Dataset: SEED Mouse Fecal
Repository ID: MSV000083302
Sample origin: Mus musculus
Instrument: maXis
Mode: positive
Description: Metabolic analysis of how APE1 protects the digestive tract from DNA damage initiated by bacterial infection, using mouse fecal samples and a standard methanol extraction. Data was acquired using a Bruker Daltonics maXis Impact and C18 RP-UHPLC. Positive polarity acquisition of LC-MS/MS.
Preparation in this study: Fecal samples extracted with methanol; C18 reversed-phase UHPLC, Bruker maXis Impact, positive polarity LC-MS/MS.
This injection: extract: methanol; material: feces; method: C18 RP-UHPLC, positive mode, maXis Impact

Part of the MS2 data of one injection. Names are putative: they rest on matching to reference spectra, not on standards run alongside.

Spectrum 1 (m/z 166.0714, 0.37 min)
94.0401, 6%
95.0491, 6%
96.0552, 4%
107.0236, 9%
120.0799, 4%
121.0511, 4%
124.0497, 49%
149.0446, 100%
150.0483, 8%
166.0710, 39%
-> C6H8N5O+; most likely C6H7N5O as [M+H]+. No structure assigned. Class: Imidazopyrimidines.
Peaks:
94.0401 C4H4N3+ (loss of C2H4N2O)
107.0236 C5H3N2O+ (loss of CH5N3)
124.0497 C5H6N3O+ (loss of CH2N2)
149.0446 C6H5N4O+ (loss of NH3)
166.0710 precursor
Candidates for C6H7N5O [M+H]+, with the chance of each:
7-MeG, Cn1cnc2nc(N)nc(O)c21, p=14%
9-Methylguanine, Cn1cnc2c(O)nc(N)nc21, p=5%
1-Methylguanine, Cn1c(N)nc2nc[nH]c2c1=O, p=4%
none of these, p=77%

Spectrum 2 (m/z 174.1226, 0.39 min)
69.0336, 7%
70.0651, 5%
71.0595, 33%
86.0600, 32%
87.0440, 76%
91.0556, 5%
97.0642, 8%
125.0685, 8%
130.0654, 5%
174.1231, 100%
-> C7H16N3O2+; most likely C7H15N3O2 as [M+H]+. No structure assigned. Class: Carboxylic acids and derivatives.
Peaks:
69.0336 C4H5O+
70.0651 C4H8N+
71.0595 C3H7N2+
86.0600 C4H8NO+ (loss of C3H8N2O)
87.0440 C4H7O2+ (loss of C3H9N3)
97.0642 C6H9O+ (loss of CH7N3O)
174.1231 precursor

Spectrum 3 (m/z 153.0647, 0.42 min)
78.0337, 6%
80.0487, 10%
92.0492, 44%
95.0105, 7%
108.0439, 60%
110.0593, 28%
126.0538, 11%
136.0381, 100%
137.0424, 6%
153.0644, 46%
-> Ion formula C7H9N2O2+; adduct and structure open.
Peaks:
78.0337 C5H4N+ (loss of C2H5NO2)
80.0487 C5H6N+ (loss of C2H3NO2)
92.0492 C6H6N+ (loss of CH3NO2)
108.0439 C6H6NO+ (loss of CH3NO)
110.0593 C6H8NO+ (loss of HNCO)
126.0538 C6H8NO2+ (loss of HCN)
136.0381 C7H6NO2+ (loss of NH3)
153.0644 precursor

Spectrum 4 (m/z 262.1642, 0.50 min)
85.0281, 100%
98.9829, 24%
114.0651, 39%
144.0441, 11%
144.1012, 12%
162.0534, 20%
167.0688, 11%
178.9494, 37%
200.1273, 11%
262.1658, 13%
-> [M+H]+ of CAR 5:0;O, C12H23NO5 (rule-based lipid annotation).
Peaks:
85.0281 C4H5O2+
144.1012 C7H14NO2+
167.0688 C9H11O3+ (loss of C3H13NO2)
200.1273 C10H18NO3+ (loss of C2H6O2)
262.1658 precursor

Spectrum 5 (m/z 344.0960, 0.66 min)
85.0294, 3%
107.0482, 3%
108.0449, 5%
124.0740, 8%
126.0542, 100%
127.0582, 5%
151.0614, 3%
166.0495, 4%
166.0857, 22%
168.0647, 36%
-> C14H18NO9+; most likely C14H17NO9 as [M+H]+. No structure assigned. Class: Organooxygen compounds.
Peaks:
126.0542 C6H8NO2+
166.0495 C8H8NO3+
166.0857 C9H12NO2+
168.0647 C8H10NO3+

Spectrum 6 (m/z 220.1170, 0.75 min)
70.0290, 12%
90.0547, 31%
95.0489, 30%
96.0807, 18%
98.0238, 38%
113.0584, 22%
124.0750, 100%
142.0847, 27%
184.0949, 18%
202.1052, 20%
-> [M+H]+ of C9H17NO5. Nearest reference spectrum pantothenic acid, OCC(C)(C)C(O)C(=O)NCCC(=O)O; the fit is partial, so an isomer is as likely.
Peaks:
70.0290 C3H4NO+
90.0547 C3H8NO2+
95.0489 C6H7O+
96.0807 C6H10N+
98.0238 C4H4NO2+
113.0584 C6H9O2+
124.0750 C7H10NO+ (loss of C2H8O4)
142.0847 C7H12NO2+ (loss of C2H6O3)
184.0949 C9H14NO3+ (loss of 2 H2O)
202.1052 C9H16NO4+ (loss of H2O)

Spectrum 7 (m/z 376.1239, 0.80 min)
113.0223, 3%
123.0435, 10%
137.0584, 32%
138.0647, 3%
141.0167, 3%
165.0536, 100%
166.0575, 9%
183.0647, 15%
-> C15H22NO10+; most likely C15H18O10 as [M+NH4]+. No structure assigned. Class: Organooxygen compounds.
Peaks:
123.0435 C7H7O2+
137.0584 C8H9O2+
165.0536 C9H9O3+
183.0647 C9H11O4+
Candidates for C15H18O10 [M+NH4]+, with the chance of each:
O=C(O)CCc1cc(O)cc(OC2OC(C(=O)O)C(O)C(O)C2O)c1, p=8%
O=C(CCc1cc(O)cc(O)c1)OC1OC(C(=O)O)C(O)C(O)C1O (in silico), p=3%
none of these, p=89%

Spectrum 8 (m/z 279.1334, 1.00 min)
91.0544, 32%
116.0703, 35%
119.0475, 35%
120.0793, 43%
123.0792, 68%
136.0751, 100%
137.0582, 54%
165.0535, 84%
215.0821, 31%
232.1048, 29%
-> C14H19N2O4+; most likely C14H18N2O4 as [M+H]+. No structure assigned.
Peaks:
91.0544 C7H7+
116.0703 C5H10NO2+
119.0475 C8H7O+
120.0793 C8H10N+
123.0792 C8H11O+
136.0751 C8H10NO+
137.0582 C8H9O2+
165.0535 C9H9O3+
Candidates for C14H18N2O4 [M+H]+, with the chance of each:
NC(Cc1ccccc1)C(=O)N1CC(O)CC1C(=O)O, p=8%
prolyltyrosine, O=C(O)C(Cc1ccc(O)cc1)NC(=O)C1CCCN1, p=5%
none of these, p=87%

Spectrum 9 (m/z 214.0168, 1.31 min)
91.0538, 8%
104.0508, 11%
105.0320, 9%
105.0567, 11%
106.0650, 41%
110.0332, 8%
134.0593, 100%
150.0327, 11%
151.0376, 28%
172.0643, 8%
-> C8H8NO4S+; most likely C8H7NO4S as [M+H]+. No structure assigned.
Peaks:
91.0538 C7H7+
105.0320 C7H5O+
105.0567 C7H7N+•
106.0650 C7H8N+
134.0593 C8H8NO+ (loss of SO3)
151.0376 C8H7O3+ (loss of HNOS)
Candidates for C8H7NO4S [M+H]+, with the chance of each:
Indoxyl sulfate, O=S(=O)(O)Oc1c[nH]c2ccccc12, p=30%
3-hydroxyindole-1-sulfonic acid, O=S(=O)(O)n1cc(O)c2ccccc21, p=5%
none of these, p=65%

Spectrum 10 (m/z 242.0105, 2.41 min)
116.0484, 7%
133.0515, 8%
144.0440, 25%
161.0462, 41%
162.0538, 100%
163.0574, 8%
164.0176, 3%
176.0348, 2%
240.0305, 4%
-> C9H8NO5S+; most likely C9H7NO5S as [M+H]+. No structure assigned.
Peaks:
116.0484 C8H6N+
144.0440 C9H6NO+ (loss of H2O4S)
161.0462 C9H7NO2+•
162.0538 C9H8NO2+ (loss of SO3)
Candidates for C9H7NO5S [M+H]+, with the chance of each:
(2-oxo-1H-quinolin-8-yl) hydrogen sulfate, O=c1ccc2cccc(OS(=O)(=O)O)c2[nH]1, p=24%
(8-hydroxyquinolin-5-yl) hydrogen sulfate, O=S(=O)(O)Oc1ccc(O)c2ncccc12, p=10%
2,8-Quinolinediol 2-sulfate, O=S(=O)(O)Oc1ccc2cccc(O)c2n1, p=3%
none of these, p=63%

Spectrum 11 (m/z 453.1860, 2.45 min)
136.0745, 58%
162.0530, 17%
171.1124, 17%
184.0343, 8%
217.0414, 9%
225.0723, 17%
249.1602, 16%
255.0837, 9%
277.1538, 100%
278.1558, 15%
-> C21H29N2O9+; most likely C21H28N2O9 as [M+H]+. No structure assigned. Class: Organooxygen compounds.
Peaks:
136.0745 C8H10NO+
171.1124 C8H15N2O2+
255.0837 C12H15O6+
277.1538 C15H21N2O3+
Candidates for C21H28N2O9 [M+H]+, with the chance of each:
CC(C)CC1NC(=O)C(Cc2ccc(OC3OC(C(=O)O)C(O)C(O)C3O)cc2)NC1=O (in silico), p=16%
CCC(C)C1NC(=O)C(Cc2ccc(OC3OC(C(=O)O)C(O)C(O)C3O)cc2)NC1=O (in silico), p=5%
none of these, p=79%

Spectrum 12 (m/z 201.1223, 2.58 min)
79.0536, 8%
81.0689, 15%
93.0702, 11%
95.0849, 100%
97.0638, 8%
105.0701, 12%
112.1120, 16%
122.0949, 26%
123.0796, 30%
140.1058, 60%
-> Ion formula C9H17N2O3+; adduct and structure open.
Peaks:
79.0536 C6H7+
81.0689 C6H9+
93.0702 C7H9+
95.0849 C7H11+
97.0638 C6H9O+
105.0701 C8H9+ (loss of CH8N2O3)
112.1120 C7H14N+ (loss of C2H3NO3)
122.0949 C8H12N+ (loss of CH5NO3)
123.0796 C8H11O+ (loss of CH6N2O2)
140.1058 C8H14NO+ (loss of CH3NO2)

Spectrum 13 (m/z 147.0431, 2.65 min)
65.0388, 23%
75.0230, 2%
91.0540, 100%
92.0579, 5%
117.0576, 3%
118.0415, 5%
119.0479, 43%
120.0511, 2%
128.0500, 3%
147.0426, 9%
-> Level 3: related to the [M+H]+ ion of Indole-4-carboxaldehyde, O=Cc1cccc2[nH]ccc12, with +O -HN (+0.9840 Da). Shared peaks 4, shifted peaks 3. Ion C9H7O2+, neutral C9H6O2. Most simply NH replaced by O (such as amide to acid), position undetermined. The formula is firmer than the structure.
Peaks:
65.0388 C5H5+ (loss of C4H2O2)
91.0540 C7H7+ (loss of C2O2)
119.0479 C8H7O+ (loss of CO)
147.0426 precursor

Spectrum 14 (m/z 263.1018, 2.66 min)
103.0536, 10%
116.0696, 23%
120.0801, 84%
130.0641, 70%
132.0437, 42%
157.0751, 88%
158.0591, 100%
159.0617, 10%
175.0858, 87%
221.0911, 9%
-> C13H15N2O4+; most likely C13H14N2O4 as [M+H]+. No structure assigned.
Peaks:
103.0536 C8H7+
116.0696 C5H10NO2+
120.0801 C8H10N+
130.0641 C9H8N+
132.0437 C8H6NO+
157.0751 C10H9N2+
158.0591 C10H8NO+
175.0858 C10H11N2O+ (loss of C3H4O3)
221.0911 C11H13N2O3+ (loss of C2H2O)
Candidates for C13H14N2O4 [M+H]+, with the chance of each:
2-acetamido-3-(2-oxo-1,3-dihydroindol-3-yl)propanoic acid, CC(=O)NC(CC1C(=O)Nc2ccccc21)C(=O)O, p=30%
CC(=O)N1C(C(=O)O)CC2(O)c3ccccc3NC12, p=15%
none of these, p=55%

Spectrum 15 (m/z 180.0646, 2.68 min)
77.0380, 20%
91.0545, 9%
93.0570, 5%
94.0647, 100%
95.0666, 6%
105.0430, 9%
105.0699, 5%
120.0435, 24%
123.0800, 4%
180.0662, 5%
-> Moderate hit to 4-Acetamidobenzoic acid, CC(=O)Nc1ccc(C(=O)O)cc1; C9H9NO3 as [M+H]+. The formula is firmer than the structure.
Peaks:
77.0380 C6H5+
94.0647 C6H8N+ (loss of C3H2O3)
120.0435 C7H6NO+ (loss of C2H4O2)
180.0662 precursor

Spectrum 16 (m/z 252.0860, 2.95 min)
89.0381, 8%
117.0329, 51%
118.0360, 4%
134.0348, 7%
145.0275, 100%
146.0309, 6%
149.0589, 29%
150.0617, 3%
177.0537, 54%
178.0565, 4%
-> Ion formula C12H14NO5+; adduct and structure open.
Peaks:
89.0381 C7H5+
117.0329 C8H5O+
145.0275 C9H5O2+
149.0589 C9H9O2+
177.0537 C10H9O3+ (loss of C2H5NO2)

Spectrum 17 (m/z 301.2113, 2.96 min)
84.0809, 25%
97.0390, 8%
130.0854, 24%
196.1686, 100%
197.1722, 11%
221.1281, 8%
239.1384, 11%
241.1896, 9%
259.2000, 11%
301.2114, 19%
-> C15H29N2O4+; most likely C15H28N2O4 as [M+H]+. No structure assigned.
Peaks:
84.0809 C5H10N+
97.0390 C4H5N2O+
130.0854 C6H12NO2+
196.1686 C12H22NO+
221.1281 C12H17N2O2+ (loss of C3H12O2)
239.1384 C12H19N2O3+ (loss of C3H10O)
241.1896 C13H25N2O2+ (loss of C2H4O2)
259.2000 C13H27N2O3+ (loss of C2H2O)
301.2114 precursor
Candidates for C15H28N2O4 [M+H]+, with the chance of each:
CCCCCCC(=O)NCCCCC(NC(C)=O)C(=O)O (in silico), p=16%
none of these, p=84%

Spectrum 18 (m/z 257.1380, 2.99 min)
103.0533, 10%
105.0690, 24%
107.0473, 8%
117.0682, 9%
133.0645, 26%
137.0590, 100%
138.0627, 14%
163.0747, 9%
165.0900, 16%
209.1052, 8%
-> C13H21O5+; most likely C13H20O5 as [M+H]+. No structure assigned.
Peaks:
103.0533 C8H7+
105.0690 C8H9+
133.0645 C9H9O+
137.0590 C8H9O2+
163.0747 C10H11O2+ (loss of C3H10O3)
165.0900 C10H13O2+ (loss of C3H8O3)
Candidates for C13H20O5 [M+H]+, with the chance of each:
2-[4-(3-Hydroxypropyl)-2-methoxyphenoxy]-1,3-propanediol, COc1cc(CCCO)ccc1OC(CO)CO, p=22%
none of these, p=78%

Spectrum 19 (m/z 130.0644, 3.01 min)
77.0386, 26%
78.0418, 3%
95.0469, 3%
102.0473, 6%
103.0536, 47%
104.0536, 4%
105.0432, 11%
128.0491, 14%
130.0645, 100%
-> [M+H]+, C9H7N, c1ccc2ncccc2c1, Quinoline [level 2].
Peaks:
77.0386 C6H5+ (loss of C3H3N)
103.0536 C8H7+ (loss of HCN)
130.0645 precursor

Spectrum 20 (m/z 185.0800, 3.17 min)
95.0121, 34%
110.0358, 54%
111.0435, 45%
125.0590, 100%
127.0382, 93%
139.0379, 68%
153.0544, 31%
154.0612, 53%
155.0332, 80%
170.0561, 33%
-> C9H13O4+; most likely C9H12O4 as [M+H]+. No structure assigned.
Peaks:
95.0121 C5H3O2+ (loss of C4H10O2)
110.0358 C6H6O2+•
111.0435 C6H7O2+ (loss of C3H6O2)
125.0590 C7H9O2+ (loss of C2H4O2)
127.0382 C6H7O3+ (loss of C3H6O)
139.0379 C7H7O3+ (loss of C2H6O)
153.0544 C8H9O3+ (loss of CH4O)
154.0612 C8H10O3+•
155.0332 C7H7O4+ (loss of C2H6)
170.0561 C8H10O4+•
Candidates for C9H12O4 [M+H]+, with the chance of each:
3,4,5-Trimethoxyphenol, COc1cc(O)cc(OC)c1OC, p=18%
2,4,5-trimethoxyphenol, COc1cc(OC)c(OC)cc1O, p=18%
2,3,5-trimethoxyphenol, COc1cc(O)c(OC)c(OC)c1, p=6%
2,4,6-trimethoxycyclohexa-2,5-dien-1-one, COC1=CC(OC)C=C(OC)C1=O, p=5%
none of these, p=53%

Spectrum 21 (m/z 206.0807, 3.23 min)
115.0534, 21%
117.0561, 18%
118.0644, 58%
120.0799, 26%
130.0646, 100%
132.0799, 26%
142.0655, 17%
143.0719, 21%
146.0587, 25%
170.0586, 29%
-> [M+H]+ of C11H11NO3. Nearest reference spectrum Indolelactic acid, O=C(O)C(O)Cc1c[nH]c2ccccc12; the fit is partial, so an isomer is as likely.
Peaks:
115.0534 C9H7+ (loss of C2H5NO3)
117.0561 C8H7N+•
118.0644 C8H8N+ (loss of C3H4O3)
130.0646 C9H8N+ (loss of C2H4O3)
132.0799 C9H10N+ (loss of C2H2O3)
143.0719 C10H9N+•
146.0587 C9H8NO+ (loss of C2H4O2)
170.0586 C11H8NO+ (loss of 2 H2O)

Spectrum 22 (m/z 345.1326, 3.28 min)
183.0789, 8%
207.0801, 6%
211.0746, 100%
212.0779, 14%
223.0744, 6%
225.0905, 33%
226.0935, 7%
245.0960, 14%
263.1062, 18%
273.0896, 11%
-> C19H21O6+; most likely C19H20O6 as [M+H]+. No structure assigned.
Peaks:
183.0789 C13H11O+
207.0801 C15H11O+
211.0746 C14H11O2+
223.0744 C15H11O2+
225.0905 C15H13O2+
245.0960 C18H13O+
263.1062 C18H15O2+ (loss of CH6O4)
273.0896 C19H13O2+ (loss of H8O4)
Candidates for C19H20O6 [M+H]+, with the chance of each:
carpinontriol B, O=C1CCc2ccc(O)c(c2)-c2cc(ccc2O)CC(O)C(O)C1O, p=13%
Carpinontriol A, O=C1CC(O)C(O)Cc2ccc(O)c(c2)-c2cc(ccc2O)CC1O, p=11%
O=C1CC(O)Cc2ccc(O)c(c2)-c2cc(ccc2O)CC(O)C1O, p=4%
none of these, p=72%

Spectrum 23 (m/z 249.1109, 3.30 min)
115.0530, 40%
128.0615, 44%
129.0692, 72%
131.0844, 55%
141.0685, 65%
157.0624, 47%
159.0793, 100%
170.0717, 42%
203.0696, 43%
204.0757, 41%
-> Ion formula C14H17O4+; adduct and structure open.
Peaks:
115.0530 C9H7+
128.0615 C10H8+•
129.0692 C10H9+
131.0844 C10H11+
141.0685 C11H9+
159.0793 C11H11O+ (loss of C3H6O3)
170.0717 C12H10O+•
203.0696 C12H11O3+ (loss of C2H6O)

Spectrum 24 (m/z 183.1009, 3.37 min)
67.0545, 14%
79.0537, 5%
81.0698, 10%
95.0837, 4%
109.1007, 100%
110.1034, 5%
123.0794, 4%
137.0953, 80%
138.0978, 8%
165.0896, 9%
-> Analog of Terrein (CCCC1CC(=O)C(=O)C1=O); mass difference +28.0313, +C2H4. 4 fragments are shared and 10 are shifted. Ion C10H15O3+, neutral C10H14O3. The scaffold is a hypothesis.
Peaks:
67.0545 C5H7+
79.0537 C6H7+
81.0698 C6H9+
109.1007 C8H13+ (loss of C2H2O3)
123.0794 C8H11O+ (loss of C2H4O2)
137.0953 C9H13O+ (loss of CH2O2)
165.0896 C10H13O2+ (loss of H2O)

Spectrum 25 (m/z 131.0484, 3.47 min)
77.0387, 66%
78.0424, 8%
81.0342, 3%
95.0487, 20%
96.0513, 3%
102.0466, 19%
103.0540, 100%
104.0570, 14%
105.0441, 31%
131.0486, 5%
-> Ion formula C9H7O+; adduct and structure open.
Peaks:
77.0387 C6H5+ (loss of C3H2O)
102.0466 C8H6+•
103.0540 C8H7+ (loss of CO)
131.0486 precursor

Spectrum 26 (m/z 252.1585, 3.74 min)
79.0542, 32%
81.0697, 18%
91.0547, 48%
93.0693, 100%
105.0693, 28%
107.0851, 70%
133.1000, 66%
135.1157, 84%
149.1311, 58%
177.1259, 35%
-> Ion formula C14H22NO3+; adduct and structure open.
Peaks:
79.0542 C6H7+
81.0697 C6H9+
91.0547 C7H7+
93.0693 C7H9+
105.0693 C8H9+
107.0851 C8H11+
135.1157 C10H15+
149.1311 C11H17+
177.1259 C12H17O+ (loss of C2H5NO2)

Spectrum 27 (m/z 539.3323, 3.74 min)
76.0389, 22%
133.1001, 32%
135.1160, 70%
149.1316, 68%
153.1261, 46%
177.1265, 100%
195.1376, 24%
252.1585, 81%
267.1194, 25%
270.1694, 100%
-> Ion formula C28H47N2O8+; adduct and structure open. Class: Carboxylic acids and derivatives.
Peaks:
76.0389 C2H6NO2+
135.1160 C10H15+
149.1316 C11H17+
153.1261 C10H17O+
177.1265 C12H17O+
195.1376 C12H19O2+
252.1585 C14H22NO3+
270.1694 C14H24NO4+

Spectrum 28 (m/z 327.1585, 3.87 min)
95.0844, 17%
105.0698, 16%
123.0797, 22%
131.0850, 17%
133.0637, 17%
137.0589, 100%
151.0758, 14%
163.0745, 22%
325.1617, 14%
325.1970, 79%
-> Ion formula C20H23O4+; adduct and structure open.
Peaks:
95.0844 C7H11+
105.0698 C8H9+
123.0797 C8H11O+
131.0850 C10H11+
133.0637 C9H9O+
137.0589 C8H9O2+
163.0745 C10H11O2+

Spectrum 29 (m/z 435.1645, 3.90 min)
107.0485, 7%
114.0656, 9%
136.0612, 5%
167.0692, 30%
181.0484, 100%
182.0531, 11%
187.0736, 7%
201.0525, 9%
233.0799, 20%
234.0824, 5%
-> C22H27O9+; most likely C22H26O9 as [M+H]+. No structure assigned.
Peaks:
107.0485 C7H7O+
167.0692 C9H11O3+
181.0484 C9H9O4+
187.0736 C12H11O2+
201.0525 C12H9O3+
233.0799 C13H13O4+
Candidates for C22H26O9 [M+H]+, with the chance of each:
Ciwujiatone, COc1cc(C(=O)C2COC(c3cc(OC)c(O)c(OC)c3)C2CO)cc(OC)c1O, p=45%
COc1cc(C2OCC3C2COC3(O)c2cc(OC)c(O)c(OC)c2)cc(OC)c1O (in silico), p=3%
none of these, p=52%

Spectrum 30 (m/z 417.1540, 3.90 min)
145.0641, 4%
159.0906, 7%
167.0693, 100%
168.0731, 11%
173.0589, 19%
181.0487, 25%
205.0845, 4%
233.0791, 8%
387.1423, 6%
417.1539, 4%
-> Ion formula C22H25O8+; adduct and structure open.
Peaks:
145.0641 C10H9O+
167.0693 C9H11O3+
173.0589 C11H9O2+
181.0487 C9H9O4+
205.0845 C12H13O3+
233.0791 C13H13O4+
387.1423 C21H23O7+ (loss of CH2O)
417.1539 precursor
Candidates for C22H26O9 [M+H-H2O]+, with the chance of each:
Ciwujiatone, COc1cc(C(=O)C2COC(c3cc(OC)c(O)c(OC)c3)C2CO)cc(OC)c1O, p=34%
none of these, p=66%

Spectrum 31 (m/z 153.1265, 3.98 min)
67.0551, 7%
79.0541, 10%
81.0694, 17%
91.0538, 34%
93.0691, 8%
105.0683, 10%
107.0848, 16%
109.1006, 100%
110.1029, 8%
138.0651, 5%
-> Ion formula C10H17O+; adduct and structure open.
Peaks:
79.0541 C6H7+ (loss of C4H10O)
81.0694 C6H9+ (loss of C4H8O)
91.0538 C7H7+ (loss of C3H10O)
93.0691 C7H9+ (loss of C3H8O)
105.0683 C8H9+ (loss of C2H8O)
107.0848 C8H11+ (loss of C2H6O)
109.1006 C8H13+ (loss of C2H4O)
Candidates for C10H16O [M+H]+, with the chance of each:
alpha-Campholenal, CC1=CCC(CC=O)C1(C)C, p=14%
2-(3-propan-2-ylcyclopent-3-en-1-yl)acetaldehyde, CC(C)C1=CCC(CC=O)C1, p=4%
none of these, p=82%

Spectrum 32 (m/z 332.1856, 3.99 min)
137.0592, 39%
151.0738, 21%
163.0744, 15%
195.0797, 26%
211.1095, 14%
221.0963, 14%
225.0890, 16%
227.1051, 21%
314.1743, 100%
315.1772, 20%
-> Best ion formula, uncertain: C19H26NO4+.
Peaks:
137.0592 C8H9O2+
151.0738 C9H11O2+
163.0744 C10H11O2+
211.1095 C15H15O+
227.1051 C15H15O2+
314.1743 C19H24NO3+ (loss of H2O)

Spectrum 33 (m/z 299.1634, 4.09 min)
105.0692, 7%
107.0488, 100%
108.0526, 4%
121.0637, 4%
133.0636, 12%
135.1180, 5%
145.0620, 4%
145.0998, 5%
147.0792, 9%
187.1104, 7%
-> Ion formula C19H23O3+; adduct and structure open.
Peaks:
105.0692 C8H9+
107.0488 C7H7O+
121.0637 C8H9O+
133.0636 C9H9O+
145.0998 C11H13+
147.0792 C10H11O+
187.1104 C13H15O+

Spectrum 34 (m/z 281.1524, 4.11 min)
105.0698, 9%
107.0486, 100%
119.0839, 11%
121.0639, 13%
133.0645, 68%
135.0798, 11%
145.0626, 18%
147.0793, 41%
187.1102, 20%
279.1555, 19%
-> Ion formula C19H21O2+; adduct and structure open.
Peaks:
105.0698 C8H9+
107.0486 C7H7O+
121.0639 C8H9O+
133.0645 C9H9O+
135.0798 C9H11O+
147.0793 C10H11O+
187.1102 C13H15O+ (loss of C6H6O)

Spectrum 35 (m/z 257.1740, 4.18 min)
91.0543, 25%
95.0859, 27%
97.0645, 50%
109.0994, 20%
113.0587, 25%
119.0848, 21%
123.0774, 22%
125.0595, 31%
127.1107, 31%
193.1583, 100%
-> C14H25O4+; most likely C14H24O4 as [M+H]+. No structure assigned.
Peaks:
91.0543 C7H7+
95.0859 C7H11+
97.0645 C6H9O+
113.0587 C6H9O2+
119.0848 C9H11+
125.0595 C7H9O2+
127.1107 C8H15O+
193.1583 C13H21O+ (loss of CH2O2 + H2O)

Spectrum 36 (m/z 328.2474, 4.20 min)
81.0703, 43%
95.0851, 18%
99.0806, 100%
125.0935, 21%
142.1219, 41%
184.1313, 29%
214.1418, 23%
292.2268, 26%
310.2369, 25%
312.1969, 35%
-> Ion formula C18H34NO4+; adduct and structure open.
Peaks:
81.0703 C6H9+
95.0851 C7H11+
99.0806 C6H11O+
142.1219 C8H16NO+
184.1313 C10H18NO2+
214.1418 C11H20NO3+
292.2268 C18H30NO2+ (loss of 2 H2O)
310.2369 C18H32NO3+ (loss of H2O)

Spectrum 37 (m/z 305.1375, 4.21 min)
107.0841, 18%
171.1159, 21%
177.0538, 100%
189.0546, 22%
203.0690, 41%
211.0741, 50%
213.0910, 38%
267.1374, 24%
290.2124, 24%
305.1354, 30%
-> Ion formula C17H21O5+; adduct and structure open.
Peaks:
107.0841 C8H11+
171.1159 C13H15+
177.0538 C10H9O3+
189.0546 C11H9O3+
203.0690 C12H11O3+
211.0741 C14H11O2+ (loss of C3H10O3)
213.0910 C14H13O2+ (loss of C3H8O3)
305.1354 precursor

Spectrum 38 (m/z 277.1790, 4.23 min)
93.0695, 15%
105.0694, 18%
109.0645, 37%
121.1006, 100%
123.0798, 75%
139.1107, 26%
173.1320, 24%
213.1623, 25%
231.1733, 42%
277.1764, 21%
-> C17H25O3+; most likely C17H24O3 as [M+H]+. No structure assigned.
Peaks:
93.0695 C7H9+
105.0694 C8H9+
109.0645 C7H9O+
121.1006 C9H13+
123.0798 C8H11O+
139.1107 C9H15O+
173.1320 C13H17+
213.1623 C16H21+ (loss of CH2O2 + H2O)
231.1733 C16H23O+ (loss of CH2O2)
277.1764 precursor
Candidates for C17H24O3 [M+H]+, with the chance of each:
13-Keto-8(14)-Podocarpen-18-oic acid, CC1(C(=O)O)CCCC2(C)C3CCC(=O)C=C3CCC12, p=48%
CC1(C(=O)O)CCC2C(CCC3=CC(=O)CCC32C)C1, p=4%
CC(C)=C1CC(C)(C(=O)O)C23CCCC12CC(=O)CC3, p=3%
none of these, p=45%
